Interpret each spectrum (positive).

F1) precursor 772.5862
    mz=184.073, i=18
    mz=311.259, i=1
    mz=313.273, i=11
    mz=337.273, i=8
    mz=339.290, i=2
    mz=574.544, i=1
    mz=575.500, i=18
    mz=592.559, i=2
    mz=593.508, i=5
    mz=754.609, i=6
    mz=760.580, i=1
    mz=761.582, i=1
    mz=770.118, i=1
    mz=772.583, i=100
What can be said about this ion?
Level 4: C43H83NO8P+. It comes off at 400 s.
Peak formulas, by exact mass: 184.073 = C5H15NO4P+; 311.259 = C19H35O3+; 313.273 = C19H37O3+; 337.273 = C21H37O3+; 339.290 = C21H39O3+; 575.500 = C37H67O4+ (loss of C6H16NO4P); 772.583 = C43H83NO8P+ precursor

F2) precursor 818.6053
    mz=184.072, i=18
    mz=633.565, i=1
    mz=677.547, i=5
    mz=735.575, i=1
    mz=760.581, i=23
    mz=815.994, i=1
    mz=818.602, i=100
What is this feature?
Lipid: PC O-40:7 (C48H84NO7P, [M+H]+). Only the total of carbons and double bonds is known. It comes off at 400 s.
Peak formulas, by exact mass: 184.072 = C5H15NO4P+; 760.581 = C46H81O6P+•; 818.602 = C48H85NO7P+ precursor

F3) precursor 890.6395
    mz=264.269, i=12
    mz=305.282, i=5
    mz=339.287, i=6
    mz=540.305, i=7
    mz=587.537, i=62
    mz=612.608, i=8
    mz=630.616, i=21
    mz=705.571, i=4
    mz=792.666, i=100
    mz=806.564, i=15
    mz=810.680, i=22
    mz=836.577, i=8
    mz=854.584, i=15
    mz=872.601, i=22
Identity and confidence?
Ion C48H92NO11S+, likely [M+H]+ of C48H91NO11S; structure open. Confidence 0.98. It comes off at 401 s.
Peak formulas, by exact mass: 264.269 = C18H34N+; 305.282 = C21H37O+; 339.287 = C21H39O3+; 587.537 = C39H71O3+; 630.616 = C42H80NO2+; 792.666 = C48H90NO7+ (loss of H2O4S); 806.564 = C46H80NO8S+ (loss of C2H12O3); 810.680 = C48H92NO8+ (loss of SO3); 872.601 = C48H88O11S+•

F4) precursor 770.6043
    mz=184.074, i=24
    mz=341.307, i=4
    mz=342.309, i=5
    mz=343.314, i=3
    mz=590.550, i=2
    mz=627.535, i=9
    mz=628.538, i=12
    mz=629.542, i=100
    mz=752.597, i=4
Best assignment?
No annotation. It comes off at 415 s.

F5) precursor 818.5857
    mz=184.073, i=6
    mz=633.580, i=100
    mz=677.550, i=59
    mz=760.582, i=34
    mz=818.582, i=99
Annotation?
[M+H]+ of PS 38:1, C44H84NO10P (rule-based lipid annotation). It comes off at 415 s.
Peak formulas, by exact mass: 633.580 = C41H77O4+ (loss of C3H8NO6P); 677.550 = C38H78O7P+ (loss of C6H7NO3); 760.582 = C42H83NO8P+ (loss of C2H2O2); 818.582 = C44H85NO10P+ precursor

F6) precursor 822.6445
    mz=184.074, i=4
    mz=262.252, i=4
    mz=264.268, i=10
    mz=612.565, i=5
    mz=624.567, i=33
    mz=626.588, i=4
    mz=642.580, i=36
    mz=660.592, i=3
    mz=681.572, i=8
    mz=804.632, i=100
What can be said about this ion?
Lipid HexCer 42:4;O3 (C48H87NO9, [M+H]+); chains and positions are not fixed. Confidence 0.98. It comes off at 416 s.
Peak formulas, by exact mass: 262.252 = C18H32N+; 264.268 = C18H34N+; 642.580 = C42H76NO3+ (loss of C6H12O6); 804.632 = C48H86NO8+ (loss of H2O)

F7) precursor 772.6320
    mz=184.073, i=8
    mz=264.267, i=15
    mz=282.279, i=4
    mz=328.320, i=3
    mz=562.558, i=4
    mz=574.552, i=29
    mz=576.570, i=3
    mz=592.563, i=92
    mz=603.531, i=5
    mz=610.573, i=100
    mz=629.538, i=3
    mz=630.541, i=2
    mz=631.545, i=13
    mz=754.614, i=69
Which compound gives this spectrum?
Ion C44H86NO9+, likely [M+H]+ of C44H85NO9; structure open. Confidence 0.97. It comes off at 418 s.
Peak formulas, by exact mass: 264.267 = C18H34N+; 282.279 = C18H36NO+; 574.552 = C38H72NO2+ (loss of C6H14O7); 592.563 = C38H74NO3+ (loss of C6H12O6); 610.573 = C38H76NO4+ (loss of C6H10O5); 754.614 = C44H84NO8+ (loss of H2O)

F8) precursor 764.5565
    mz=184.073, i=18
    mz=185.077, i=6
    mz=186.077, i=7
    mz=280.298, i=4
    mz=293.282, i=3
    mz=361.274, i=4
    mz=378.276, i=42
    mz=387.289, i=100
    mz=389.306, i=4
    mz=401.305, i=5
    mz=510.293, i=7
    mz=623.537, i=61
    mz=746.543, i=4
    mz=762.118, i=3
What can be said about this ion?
The ion is C44H79NO7P+. Likely class: Glycerophospholipids. Confidence 1.00. It comes off at 420 s.
Peak formulas, by exact mass: 184.073 = C5H15NO4P+; 186.077 = C8H12NO4+; 361.274 = C23H37O3+; 387.289 = C25H39O3+; 401.305 = C26H41O3+

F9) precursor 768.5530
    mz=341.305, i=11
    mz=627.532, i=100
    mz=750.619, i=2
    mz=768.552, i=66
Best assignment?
The ion is C43H79NO8P+. Confidence 0.99. It comes off at 423 s.
Peak formulas, by exact mass: 341.305 = C21H41O3+; 627.532 = C41H71O4+ (loss of C2H8NO4P); 768.552 = C43H79NO8P+ precursor

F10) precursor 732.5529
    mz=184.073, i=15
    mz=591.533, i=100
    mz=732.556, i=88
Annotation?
The ion is C40H79NO8P+. Likely class: Glycerophospholipids. Confidence 0.99. It comes off at 424 s.
Peak formulas, by exact mass: 184.073 = C5H15NO4P+; 591.533 = C38H71O4+ (loss of C2H8NO4P); 732.556 = C40H79NO8P+ precursor

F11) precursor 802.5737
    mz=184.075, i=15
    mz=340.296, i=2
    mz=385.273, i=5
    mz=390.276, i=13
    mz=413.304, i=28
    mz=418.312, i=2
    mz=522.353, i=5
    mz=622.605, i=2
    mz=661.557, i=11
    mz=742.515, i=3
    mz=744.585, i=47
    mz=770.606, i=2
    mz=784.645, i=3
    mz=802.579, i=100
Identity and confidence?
The ion is C47H81NO7P+. Likely class: Glycerophospholipids. Confidence 0.98. It comes off at 425 s.
Peak formulas, by exact mass: 184.075 = C12H10NO+; 418.312 = C29H40NO+; 522.353 = C26H53NO7P+; 661.557 = C45H73O3+ (loss of C2H8NO4P); 742.515 = C44H73NO6P+ (loss of C3H8O); 802.579 = C47H81NO7P+ precursor

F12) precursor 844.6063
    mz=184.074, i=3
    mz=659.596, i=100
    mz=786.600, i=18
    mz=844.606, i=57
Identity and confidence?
Ion C46H87NO10P+, likely [M+H]+ of C46H86NO10P; structure open. Likely class: Glycerophospholipids. Confidence 1.00. It comes off at 426 s.
Peak formulas, by exact mass: 659.596 = C43H79O4+ (loss of C3H8NO6P); 786.600 = C44H85NO8P+ (loss of C2H2O2); 844.606 = C46H87NO10P+ precursor

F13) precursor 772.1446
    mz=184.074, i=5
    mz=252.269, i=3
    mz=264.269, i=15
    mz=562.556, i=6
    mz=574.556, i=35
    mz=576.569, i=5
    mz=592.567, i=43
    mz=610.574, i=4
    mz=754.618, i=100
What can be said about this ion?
No annotation. It comes off at 428 s.

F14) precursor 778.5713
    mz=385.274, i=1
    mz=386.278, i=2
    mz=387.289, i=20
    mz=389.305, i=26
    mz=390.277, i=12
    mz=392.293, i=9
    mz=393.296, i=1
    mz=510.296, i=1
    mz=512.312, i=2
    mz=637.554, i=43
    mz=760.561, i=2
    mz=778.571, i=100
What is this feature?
Ion C45H81NO7P+, likely [M+H]+ of C45H80NO7P; structure open. Confidence 0.98. It comes off at 436 s.
Peak formulas, by exact mass: 387.289 = C25H39O3+; 389.305 = C25H41O3+; 512.312 = C27H47NO6P+; 637.554 = C43H73O3+ (loss of C2H8NO4P); 760.561 = C45H79NO6P+ (loss of H2O); 778.571 = C45H81NO7P+ precursor

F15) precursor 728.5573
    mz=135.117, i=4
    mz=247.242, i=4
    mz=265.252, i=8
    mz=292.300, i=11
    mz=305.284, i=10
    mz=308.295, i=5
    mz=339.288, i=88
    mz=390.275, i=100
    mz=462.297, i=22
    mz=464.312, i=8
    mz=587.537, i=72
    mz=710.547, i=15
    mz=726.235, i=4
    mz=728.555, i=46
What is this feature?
The ion is C41H79NO7P+. Confidence 1.00. It comes off at 438 s.
Peak formulas, by exact mass: 247.242 = C18H31+; 265.252 = C18H33O+; 292.300 = C20H38N+; 305.284 = C21H37O+; 308.295 = C20H38NO+; 339.288 = C21H39O3+; 390.275 = C20H41NO4P+; 462.297 = C23H45NO6P+; 464.312 = C23H47NO6P+; 587.537 = C39H71O3+ (loss of C2H8NO4P); 710.547 = C41H77NO6P+ (loss of H2O); 728.555 = C41H79NO7P+ precursor

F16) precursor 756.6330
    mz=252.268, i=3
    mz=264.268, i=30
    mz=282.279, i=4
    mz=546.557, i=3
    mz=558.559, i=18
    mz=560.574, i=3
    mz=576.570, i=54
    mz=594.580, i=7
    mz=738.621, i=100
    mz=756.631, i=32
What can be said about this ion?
HexCer 18:1;O2/20:0, C44H85NO8, [M+H]+; hexosylceramide by its class-specific fragments. Double-bond positions are not determined. It comes off at 440 s.
Peak formulas, by exact mass: 264.268 = C18H34N+; 282.279 = C18H36NO+; 558.559 = C38H72NO+ (loss of C6H14O7); 576.570 = C38H74NO2+ (loss of C6H12O6); 594.580 = C38H76NO3+ (loss of C6H10O5); 738.621 = C44H84NO7+ (loss of H2O); 756.631 = C44H86NO8+ precursor

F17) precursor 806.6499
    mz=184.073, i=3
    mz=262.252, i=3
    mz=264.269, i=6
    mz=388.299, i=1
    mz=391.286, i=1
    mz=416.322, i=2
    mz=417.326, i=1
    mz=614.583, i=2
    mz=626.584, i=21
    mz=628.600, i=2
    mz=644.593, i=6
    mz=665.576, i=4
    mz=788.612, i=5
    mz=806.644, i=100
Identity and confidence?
Ion C48H88NO8+, likely [M+H-H2O]+ of C48H89NO9; structure open. Confidence 0.91. It comes off at 441 s.
Peak formulas, by exact mass: 184.073 = C9H12O4+•; 262.252 = C18H32N+; 264.269 = C18H34N+; 628.600 = C42H78NO2+ (loss of C6H10O6); 665.576 = C41H77O6+ (loss of C7H11NO2); 788.612 = C48H84O8+•; 806.644 = C48H88NO8+ precursor

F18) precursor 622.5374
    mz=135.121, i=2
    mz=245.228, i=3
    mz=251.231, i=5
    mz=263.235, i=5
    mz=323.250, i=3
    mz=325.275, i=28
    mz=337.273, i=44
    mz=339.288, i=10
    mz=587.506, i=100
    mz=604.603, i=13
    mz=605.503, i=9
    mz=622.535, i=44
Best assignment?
[M+NH4]+ of DG 17:1_18:2, C38H68O5 (rule-based lipid annotation). Chain lengths come from the fragments; sn-positions and double-bond positions are open. It comes off at 445 s.
Peak formulas, by exact mass: 263.235 = C18H31O+; 325.275 = C20H37O3+; 337.273 = C21H37O3+; 339.288 = C21H39O3+; 587.506 = C38H67O4+ (loss of H2O + NH3); 622.535 = C38H72NO5+ precursor

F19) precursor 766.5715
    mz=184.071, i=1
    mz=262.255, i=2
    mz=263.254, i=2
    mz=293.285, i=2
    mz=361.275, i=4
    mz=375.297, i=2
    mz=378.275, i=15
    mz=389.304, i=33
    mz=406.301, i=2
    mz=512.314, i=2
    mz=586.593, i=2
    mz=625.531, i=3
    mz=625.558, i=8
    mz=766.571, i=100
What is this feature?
The ion is C44H81NO7P+. Confidence 0.99. It comes off at 446 s.
Peak formulas, by exact mass: 262.255 = C18H32N+; 293.285 = C20H37O+; 361.275 = C23H37O3+; 378.275 = C19H41NO4P+; 389.304 = C25H41O3+; 512.314 = C27H47NO6P+; 586.593 = C40H76NO+ (loss of C4H5O6P); 625.531 = C38H74O4P+ (loss of C6H7NO3); 625.558 = C42H73O3+ (loss of C2H8NO4P); 766.571 = C44H81NO7P+ precursor

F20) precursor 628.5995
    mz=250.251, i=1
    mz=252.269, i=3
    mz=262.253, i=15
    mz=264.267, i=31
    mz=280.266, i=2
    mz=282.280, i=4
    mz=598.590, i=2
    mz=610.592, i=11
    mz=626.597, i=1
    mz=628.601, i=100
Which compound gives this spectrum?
The ion is C42H78NO2+. Confidence 0.99. It comes off at 448 s.
Peak formulas, by exact mass: 252.269 = C17H34N+; 262.253 = C18H32N+; 264.267 = C18H34N+; 282.280 = C18H36NO+; 598.590 = C41H76NO+ (loss of CH2O); 610.592 = C42H76NO+ (loss of H2O)

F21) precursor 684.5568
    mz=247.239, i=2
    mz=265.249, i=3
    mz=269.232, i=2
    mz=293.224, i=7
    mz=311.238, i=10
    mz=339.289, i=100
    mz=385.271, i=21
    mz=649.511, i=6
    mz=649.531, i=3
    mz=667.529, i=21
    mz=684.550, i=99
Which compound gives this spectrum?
Ion C43H74NO5+, likely [M+NH4]+ of C43H70O5; structure open. Confidence 0.98. It comes off at 448 s.
Peak formulas, by exact mass: 311.238 = C22H31O+; 339.289 = C21H39O3+; 385.271 = C25H37O3+; 667.529 = C43H71O5+ (loss of NH3); 684.550 = C43H74NO5+ precursor

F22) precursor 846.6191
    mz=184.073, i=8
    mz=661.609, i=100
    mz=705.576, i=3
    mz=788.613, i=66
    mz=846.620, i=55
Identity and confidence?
Ion C46H89NO10P+, likely [M+H]+ of C46H88NO10P; structure open. Likely class: Glycerophospholipids. Confidence 1.00. It comes off at 449 s.
Peak formulas, by exact mass: 184.073 = C5H15NO4P+; 788.613 = C44H87NO8P+ (loss of C2H2O2); 846.620 = C46H89NO10P+ precursor

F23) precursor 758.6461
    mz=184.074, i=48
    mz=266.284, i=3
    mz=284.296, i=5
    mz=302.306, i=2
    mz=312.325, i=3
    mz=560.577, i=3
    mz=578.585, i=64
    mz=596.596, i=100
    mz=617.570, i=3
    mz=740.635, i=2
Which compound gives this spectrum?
Level 3: related to HexCer 40:0;O2, with -C2H4 (-28.0313 Da). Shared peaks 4, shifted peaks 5. Ion C44H88NO8+, neutral C44H87NO8. The formula is firmer than the structure. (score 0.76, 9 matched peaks). It comes off at 454 s.
Peak formulas, by exact mass: 184.074 = C9H12O4+•; 266.284 = C18H36N+; 284.296 = C18H38NO+; 302.306 = C18H40NO2+; 312.325 = C20H42NO+; 578.585 = C38H76NO2+ (loss of C6H12O6); 596.596 = C38H78NO3+ (loss of C6H10O5); 617.570 = C37H77O6+ (loss of C7H11NO2)

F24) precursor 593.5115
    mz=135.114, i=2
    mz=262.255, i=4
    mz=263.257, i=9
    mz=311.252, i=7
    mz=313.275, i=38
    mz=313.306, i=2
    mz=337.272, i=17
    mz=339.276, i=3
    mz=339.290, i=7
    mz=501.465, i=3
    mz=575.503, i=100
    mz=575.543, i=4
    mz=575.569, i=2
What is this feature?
Ion C37H69O5+, likely [M+H]+ of C37H68O5; structure open. Confidence 0.98. It comes off at 455 s.
Peak formulas, by exact mass: 313.275 = C19H37O3+; 337.272 = C21H37O3+; 339.290 = C21H39O3+; 575.503 = C37H67O4+ (loss of H2O)

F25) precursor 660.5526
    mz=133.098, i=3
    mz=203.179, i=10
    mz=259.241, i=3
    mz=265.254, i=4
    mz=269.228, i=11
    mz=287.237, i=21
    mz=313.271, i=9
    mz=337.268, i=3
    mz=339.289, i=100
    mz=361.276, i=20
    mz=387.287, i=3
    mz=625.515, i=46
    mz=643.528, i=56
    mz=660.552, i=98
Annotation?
The ion is C41H74NO5+. Confidence 1.00. It comes off at 457 s.
Peak formulas, by exact mass: 203.179 = C15H23+; 265.254 = C18H33O+; 269.228 = C20H29+; 287.237 = C20H31O+; 339.289 = C21H39O3+; 625.515 = C41H69O4+ (loss of H2O + NH3); 643.528 = C41H71O5+ (loss of NH3); 660.552 = C41H74NO5+ precursor

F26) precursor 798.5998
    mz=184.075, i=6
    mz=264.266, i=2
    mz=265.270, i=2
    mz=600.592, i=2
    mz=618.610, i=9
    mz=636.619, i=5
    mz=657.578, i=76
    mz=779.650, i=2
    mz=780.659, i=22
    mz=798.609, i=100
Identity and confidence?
Level 4: C45H85NO8P+. It comes off at 458 s.
Peak formulas, by exact mass: 184.075 = C12H10NO+; 657.578 = C43H77O4+ (loss of C2H8NO4P); 798.609 = C45H85NO8P+ precursor

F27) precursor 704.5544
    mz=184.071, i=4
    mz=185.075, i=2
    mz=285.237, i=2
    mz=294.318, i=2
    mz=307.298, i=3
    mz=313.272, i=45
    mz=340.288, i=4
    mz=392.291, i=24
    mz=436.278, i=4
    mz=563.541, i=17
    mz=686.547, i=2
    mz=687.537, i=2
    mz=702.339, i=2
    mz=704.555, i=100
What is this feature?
The ion is C39H79NO7P+. Confidence 1.00. It comes off at 460 s.
Peak formulas, by exact mass: 307.298 = C21H39O+; 313.272 = C19H37O3+; 392.291 = C20H43NO4P+; 563.541 = C37H71O3+ (loss of C2H8NO4P); 686.547 = C39H77NO6P+ (loss of H2O); 704.555 = C39H79NO7P+ precursor

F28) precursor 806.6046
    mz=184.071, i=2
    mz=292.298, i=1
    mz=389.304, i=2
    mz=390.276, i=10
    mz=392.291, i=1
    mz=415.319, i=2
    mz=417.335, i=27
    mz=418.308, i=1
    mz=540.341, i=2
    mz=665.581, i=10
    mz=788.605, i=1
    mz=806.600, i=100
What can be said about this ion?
The ion is C47H85NO7P+. Confidence 0.99. It comes off at 461 s.
Peak formulas, by exact mass: 389.304 = C25H41O3+; 415.319 = C27H43O3+; 417.335 = C27H45O3+; 540.341 = C29H51NO6P+; 806.600 = C47H85NO7P+ precursor

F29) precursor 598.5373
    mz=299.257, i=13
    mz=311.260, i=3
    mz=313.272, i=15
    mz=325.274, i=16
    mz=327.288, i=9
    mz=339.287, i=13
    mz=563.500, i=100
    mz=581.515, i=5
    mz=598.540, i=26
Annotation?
Ion C36H72NO5+, likely [M+NH4]+ of C36H68O5; structure open. Confidence 1.00. It comes off at 463 s.
Peak formulas, by exact mass: 299.257 = C18H35O3+; 313.272 = C19H37O3+; 325.274 = C20H37O3+; 327.288 = C20H39O3+; 339.287 = C21H39O3+; 563.500 = C36H67O4+ (loss of H2O + NH3); 581.515 = C36H69O5+ (loss of NH3); 598.540 = C36H72NO5+ precursor

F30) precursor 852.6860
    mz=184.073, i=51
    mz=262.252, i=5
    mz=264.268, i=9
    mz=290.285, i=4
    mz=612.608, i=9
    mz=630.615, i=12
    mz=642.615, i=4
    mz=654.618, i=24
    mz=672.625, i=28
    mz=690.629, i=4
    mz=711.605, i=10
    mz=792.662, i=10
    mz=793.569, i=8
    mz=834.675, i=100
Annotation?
[M+H]+ of PC O-42:4, C50H94NO7P (rule-based lipid annotation). Only the total of carbons and double bonds is known. It comes off at 472 s.
Peak formulas, by exact mass: 184.073 = C5H15NO4P+; 262.252 = C18H32N+; 264.268 = C18H34N+; 290.285 = C20H36N+; 612.608 = C42H78NO+; 630.615 = C42H80NO2+; 654.618 = C44H80NO2+ (loss of C6H15O5P); 711.605 = C43H84O5P+ (loss of C7H11NO2); 792.662 = C48H91NO5P+ (loss of C2H4O2); 834.675 = C50H93NO6P+ (loss of H2O)

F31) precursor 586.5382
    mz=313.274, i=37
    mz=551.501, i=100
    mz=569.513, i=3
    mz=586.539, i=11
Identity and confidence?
Ion C35H72NO5+, likely [M+NH4]+ of C35H68O5; structure open. Confidence 0.99. It comes off at 473 s.
Peak formulas, by exact mass: 313.274 = C19H37O3+; 551.501 = C35H67O4+ (loss of H2O + NH3); 586.539 = C35H72NO5+ precursor

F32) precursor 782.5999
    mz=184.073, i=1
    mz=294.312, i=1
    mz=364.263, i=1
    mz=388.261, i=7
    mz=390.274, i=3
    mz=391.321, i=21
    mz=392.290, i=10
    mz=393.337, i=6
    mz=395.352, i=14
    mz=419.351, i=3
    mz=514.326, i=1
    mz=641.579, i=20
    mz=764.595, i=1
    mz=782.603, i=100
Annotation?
The ion is C45H85NO7P+. Confidence 0.99. It comes off at 476 s.
Peak formulas, by exact mass: 184.073 = C5H15NO4P+; 390.274 = C20H41NO4P+; 391.321 = C25H43O3+; 392.290 = C20H43NO4P+; 393.337 = C25H45O3+; 395.352 = C25H47O3+; 419.351 = C27H47O3+; 514.326 = C27H49NO6P+; 764.595 = C45H83NO6P+ (loss of H2O); 782.603 = C45H85NO7P+ precursor

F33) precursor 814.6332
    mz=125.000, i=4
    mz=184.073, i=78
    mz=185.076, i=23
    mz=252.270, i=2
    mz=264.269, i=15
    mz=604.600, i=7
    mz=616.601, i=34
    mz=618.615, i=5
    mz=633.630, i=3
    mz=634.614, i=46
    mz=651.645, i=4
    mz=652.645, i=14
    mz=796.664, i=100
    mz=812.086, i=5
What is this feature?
PC 38:2, C46H88NO8P, [M+H]+; phosphatidylcholine by its class-specific fragments. Only the total of carbons and double bonds is known. It comes off at 477 s.
Peak formulas, by exact mass: 125.000 = C2H6O4P+; 184.073 = C5H15NO4P+; 264.269 = C18H34N+; 604.600 = C40H78NO2+; 616.601 = C41H78NO2+ (loss of C5H11O6P); 618.615 = C41H80NO2+ (loss of C5H9O6P); 634.614 = C41H80NO3+ (loss of C5H9O5P)

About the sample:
Organism or sample type: Mus musculus
This injection: enos background: +/+; genotype: db/db; health: diabetic; material: sciatic nerve
Dataset: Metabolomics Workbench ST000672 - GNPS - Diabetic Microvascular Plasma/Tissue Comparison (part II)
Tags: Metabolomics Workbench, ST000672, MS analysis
